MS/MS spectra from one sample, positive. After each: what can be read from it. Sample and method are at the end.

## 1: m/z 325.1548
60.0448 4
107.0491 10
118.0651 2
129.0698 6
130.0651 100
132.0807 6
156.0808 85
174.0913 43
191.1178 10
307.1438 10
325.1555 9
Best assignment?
C19H21N2O3+; most likely C19H20N2O3 as [M+H]+. No structure assigned. It comes off at 208 s.
Annotated peaks: 325.1555 = C19H21N2O3+ precursor; 307.1438 = C19H19N2O2+ (H2O lost); 191.1178 = C11H15N2O+; 174.0913 = C11H12NO+; 156.0808 = C11H10N+; 132.0807 = C9H10N+; 130.0651 = C9H8N+; 129.0698 = C10H9+; 107.0491 = C7H7O+; 60.0448 = C2H6NO+
Chance of each structure for C19H20N2O3 [M+H]+: 14% O=C(Cc1ccc(O)cc1)NC(CO)Cc1c[nH]c2ccccc12 (in silico); 86% none of these

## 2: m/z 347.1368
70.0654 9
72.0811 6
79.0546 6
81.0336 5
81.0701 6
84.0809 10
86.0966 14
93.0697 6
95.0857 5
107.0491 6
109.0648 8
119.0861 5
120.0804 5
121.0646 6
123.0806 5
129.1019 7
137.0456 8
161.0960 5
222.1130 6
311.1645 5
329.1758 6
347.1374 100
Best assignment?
C19H20N2NaO3+; most likely C19H20N2O3 as [M+Na]+. No structure assigned. Another ion of the same compound would help confirm this. It comes off at 209 s.
Annotated peaks: 347.1374 = C19H20N2NaO3+ precursor; 222.1130 = C12H16NO3+; 161.0960 = C11H13O+; 129.1019 = C6H13N2O+; 123.0806 = C8H11O+; 121.0646 = C8H9O+; 120.0804 = C8H10N+; 119.0861 = C9H11+; 109.0648 = C7H9O+; 107.0491 = C7H7O+; 95.0857 = C7H11+; 93.0697 = C7H9+; 86.0966 = C5H12N+; 84.0809 = C5H10N+; 81.0701 = C6H9+; 81.0336 = C5H5O+; 79.0546 = C6H7+; 72.0811 = C4H10N+; 70.0654 = C4H8N+

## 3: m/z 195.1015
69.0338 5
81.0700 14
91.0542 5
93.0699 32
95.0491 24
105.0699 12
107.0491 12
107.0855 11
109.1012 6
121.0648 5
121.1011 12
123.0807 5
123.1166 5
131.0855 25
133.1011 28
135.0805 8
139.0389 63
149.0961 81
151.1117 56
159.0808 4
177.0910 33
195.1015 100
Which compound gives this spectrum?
C11H15O3+; most likely C11H14O3 as [M+H]+. No structure assigned. It comes off at 209 s.
Annotated peaks: 195.1015 = C11H15O3+ precursor; 177.0910 = C11H13O2+ (H2O lost); 159.0808 = C11H11O+ (2 H2O lost); 151.1117 = C10H15O+ (CO2 lost); 149.0961 = C10H13O+ (CH2O2 lost); 139.0389 = C7H7O3+ (C4H8 lost); 135.0805 = C9H11O+ (C2H4O2 lost); 131.0855 = C10H11+ (CH2O2 + H2O lost); 123.1166 = C9H15+ (C2O3 lost); 123.0807 = C8H11O+ (C3H4O2 lost); 121.0648 = C8H9O+ (C3H6O2 lost); 109.1012 = C8H13+ (C3H2O3 lost); 107.0855 = C8H11+ (C3H4O3 lost); 107.0491 = C7H7O+ (C4H8O2 lost); 105.0699 = C8H9+ (C3H6O3 lost); 95.0491 = C6H7O+; 93.0699 = C7H9+; 91.0542 = C7H7+; 81.0700 = C6H9+; 69.0338 = C4H5O+

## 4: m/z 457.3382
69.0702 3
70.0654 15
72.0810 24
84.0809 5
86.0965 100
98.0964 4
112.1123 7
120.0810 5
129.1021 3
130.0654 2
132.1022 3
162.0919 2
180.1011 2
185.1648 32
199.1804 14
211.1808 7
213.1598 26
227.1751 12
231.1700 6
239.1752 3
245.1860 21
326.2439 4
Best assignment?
C23H45N4O5+; most likely C23H44N4O5 as [M+H]+. No structure assigned. It comes off at 210 s.
Annotated peaks: 245.1860 = C12H25N2O3+; 231.1700 = C11H23N2O3+; 227.1751 = C12H23N2O2+; 213.1598 = C11H21N2O2+; 211.1808 = C12H23N2O+; 199.1804 = C11H23N2O+; 185.1648 = C10H21N2O+; 120.0810 = C8H10N+; 112.1123 = C7H14N+; 98.0964 = C6H12N+; 86.0965 = C5H12N+; 84.0809 = C5H10N+; 72.0810 = C4H10N+; 70.0654 = C4H8N+

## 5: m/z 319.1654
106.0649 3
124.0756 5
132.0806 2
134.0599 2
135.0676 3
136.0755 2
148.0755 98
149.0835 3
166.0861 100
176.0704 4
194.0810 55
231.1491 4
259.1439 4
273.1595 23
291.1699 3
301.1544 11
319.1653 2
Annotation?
Composition C17H23N2O4+; not identified further. It comes off at 211 s.
Annotated peaks: 319.1653 = C17H23N2O4+ precursor; 301.1544 = C17H21N2O3+ (H2O lost); 273.1595 = C16H21N2O2+ (CH2O2 lost); 231.1491 = C14H19N2O+ (C3H4O3 lost); 194.0810 = C10H12NO3+; 176.0704 = C10H10NO2+; 166.0861 = C9H12NO2+; 148.0755 = C9H10NO+; 124.0756 = C7H10NO+

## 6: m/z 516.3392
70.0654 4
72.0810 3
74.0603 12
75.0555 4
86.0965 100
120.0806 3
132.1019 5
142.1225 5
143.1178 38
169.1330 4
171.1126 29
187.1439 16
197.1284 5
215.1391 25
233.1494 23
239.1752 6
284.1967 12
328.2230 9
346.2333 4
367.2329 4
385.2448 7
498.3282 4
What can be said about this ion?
C24H46N5O7+; most likely C24H45N5O7 as [M+H]+. No structure assigned. Class: Carboxylic acids and derivatives. It comes off at 211 s.
Annotated peaks: 385.2448 = C18H33N4O5+; 328.2230 = C16H30N3O4+; 284.1967 = C14H26N3O3+; 239.1752 = C13H23N2O2+; 233.1494 = C10H21N2O4+; 215.1391 = C10H19N2O3+; 197.1284 = C10H17N2O2+; 187.1439 = C9H19N2O2+; 171.1126 = C8H15N2O2+; 143.1178 = C7H15N2O+; 142.1225 = C8H16NO+; 132.1019 = C6H14NO2+; 86.0965 = C5H12N+; 75.0555 = C2H7N2O+; 74.0603 = C3H8NO+

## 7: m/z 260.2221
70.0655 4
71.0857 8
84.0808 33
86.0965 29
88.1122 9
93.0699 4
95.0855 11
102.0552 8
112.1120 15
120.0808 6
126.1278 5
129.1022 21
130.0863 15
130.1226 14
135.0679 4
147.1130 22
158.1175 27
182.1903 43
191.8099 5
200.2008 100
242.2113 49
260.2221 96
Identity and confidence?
C14H30NO3+; most likely C14H29NO3 as [M+H]+. No structure assigned. It comes off at 213 s.
Annotated peaks: 260.2221 = C14H30NO3+ precursor; 242.2113 = C14H28NO2+ (H2O lost); 200.2008 = C12H26NO+ (C2H4O2 lost); 182.1903 = C12H24N+ (C2H6O3 lost); 158.1175 = C8H16NO2+; 130.1226 = C7H16NO+; 130.0863 = C6H12NO2+; 126.1278 = C8H16N+; 120.0808 = C8H10N+; 112.1120 = C7H14N+; 102.0552 = C4H8NO2+; 95.0855 = C7H11+; 93.0699 = C7H9+; 88.1122 = C5H14N+; 86.0965 = C5H12N+; 84.0808 = C5H10N+; 71.0857 = C5H11+; 70.0655 = C4H8N+

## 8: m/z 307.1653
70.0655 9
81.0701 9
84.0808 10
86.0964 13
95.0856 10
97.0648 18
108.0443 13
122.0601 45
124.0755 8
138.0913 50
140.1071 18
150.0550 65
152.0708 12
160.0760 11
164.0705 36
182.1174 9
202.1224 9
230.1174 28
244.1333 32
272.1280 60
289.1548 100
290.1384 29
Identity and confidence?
Composition C16H23N2O4+; not identified further. It comes off at 213 s.
Annotated peaks: 290.1384 = C16H20NO4+ (NH3 lost); 289.1548 = C16H21N2O3+ (H2O lost); 272.1280 = C16H18NO3+ (H2O + NH3 lost); 244.1333 = C15H18NO2+ (CH5NO2 lost); 230.1174 = C14H16NO2+ (C2H7NO2 lost); 202.1224 = C13H16NO+; 182.1174 = C10H16NO2+; 164.0705 = C9H10NO2+; 160.0760 = C10H10NO+; 152.0708 = C8H10NO2+; 150.0550 = C8H8NO2+; 140.1071 = C8H14NO+; 138.0913 = C8H12NO+; 124.0755 = C7H10NO+; 122.0601 = C7H8NO+; 108.0443 = C6H6NO+; 97.0648 = C6H9O+; 95.0856 = C7H11+; 86.0964 = C5H12N+; 84.0808 = C5H10N+; 81.0701 = C6H9+; 70.0655 = C4H8N+

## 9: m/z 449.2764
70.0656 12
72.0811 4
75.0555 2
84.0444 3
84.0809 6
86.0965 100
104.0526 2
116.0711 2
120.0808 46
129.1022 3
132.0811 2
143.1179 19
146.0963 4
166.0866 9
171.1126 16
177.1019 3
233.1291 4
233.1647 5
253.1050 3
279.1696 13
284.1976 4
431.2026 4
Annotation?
C23H37N4O5+; most likely C23H36N4O5 as [M+H]+. No structure assigned. Class: Polypeptides. It comes off at 214 s.
Annotated peaks: 279.1696 = C15H23N2O3+; 233.1647 = C14H21N2O+; 171.1126 = C8H15N2O2+; 166.0866 = C9H12NO2+; 143.1179 = C7H15N2O+; 120.0808 = C8H10N+; 86.0965 = C5H12N+; 84.0809 = C5H10N+; 72.0811 = C4H10N+; 70.0656 = C4H8N+

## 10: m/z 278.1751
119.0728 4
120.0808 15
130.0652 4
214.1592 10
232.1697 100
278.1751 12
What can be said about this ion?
C16H24NO3+; most likely C16H23NO3 as [M+H]+. No structure assigned. Class: Carboxylic acids and derivatives. It comes off at 216 s.
Annotated peaks: 278.1751 = C16H24NO3+ precursor; 232.1697 = C15H22NO+ (CH2O2 lost); 214.1592 = C15H20N+ (CH2O2 + H2O lost); 120.0808 = C8H10N+
Chance of each structure for C16H23NO3 [M+H]+: 18% CCCCCC(=O)CNC(Cc1ccccc1)C(=O)O (in silico); 82% none of these

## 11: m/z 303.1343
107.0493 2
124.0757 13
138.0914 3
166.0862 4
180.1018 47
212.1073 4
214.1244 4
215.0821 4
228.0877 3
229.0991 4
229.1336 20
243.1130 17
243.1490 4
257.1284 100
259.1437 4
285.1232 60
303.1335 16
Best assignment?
C16H19N2O4+; most likely C16H18N2O4 as [M+H]+. No structure assigned. It comes off at 216 s.
Annotated peaks: 303.1335 = C16H19N2O4+ precursor; 285.1232 = C16H17N2O3+ (H2O lost); 259.1437 = C15H19N2O2+ (CO2 lost); 257.1284 = C15H17N2O2+ (CH2O2 lost); 243.1130 = C14H15N2O2+ (C2H4O2 lost); 229.1336 = C14H17N2O+ (C2H2O3 lost); 180.1018 = C10H14NO2+; 166.0862 = C9H12NO2+; 124.0757 = C7H10NO+
Chance of each structure for C16H18N2O4 [M+H]+: 17% C=CC1=C(C)C(=CC2=C(C)C(CCC(=O)O)C(=O)N2)NC1=O; 83% none of these

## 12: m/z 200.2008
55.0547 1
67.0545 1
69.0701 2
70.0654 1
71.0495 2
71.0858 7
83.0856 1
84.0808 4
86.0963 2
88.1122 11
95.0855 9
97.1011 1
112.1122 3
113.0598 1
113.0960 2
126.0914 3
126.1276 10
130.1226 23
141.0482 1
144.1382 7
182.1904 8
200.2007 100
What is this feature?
C12H26NO+; most likely C12H25NO as [M+H]+. No structure assigned. It comes off at 217 s.
Annotated peaks: 200.2007 = C12H26NO+ precursor; 182.1904 = C12H24N+ (H2O lost); 144.1382 = C8H18NO+ (C4H8 lost); 130.1226 = C7H16NO+ (C5H10 lost); 126.1276 = C8H16N+ (C4H10O lost); 113.0960 = C7H13O+ (C5H13N lost); 112.1122 = C7H14N+ (C5H12O lost); 95.0855 = C7H11+; 88.1122 = C5H14N+; 86.0963 = C5H12N+; 84.0808 = C5H10N+; 71.0858 = C5H11+; 71.0495 = C4H7O+; 70.0654 = C4H8N+; 69.0701 = C5H9+; 67.0545 = C5H7+; 55.0547 = C4H7+

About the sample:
Source given for the study: environmental samples
Mass spectrometer: Q Exactive
Method: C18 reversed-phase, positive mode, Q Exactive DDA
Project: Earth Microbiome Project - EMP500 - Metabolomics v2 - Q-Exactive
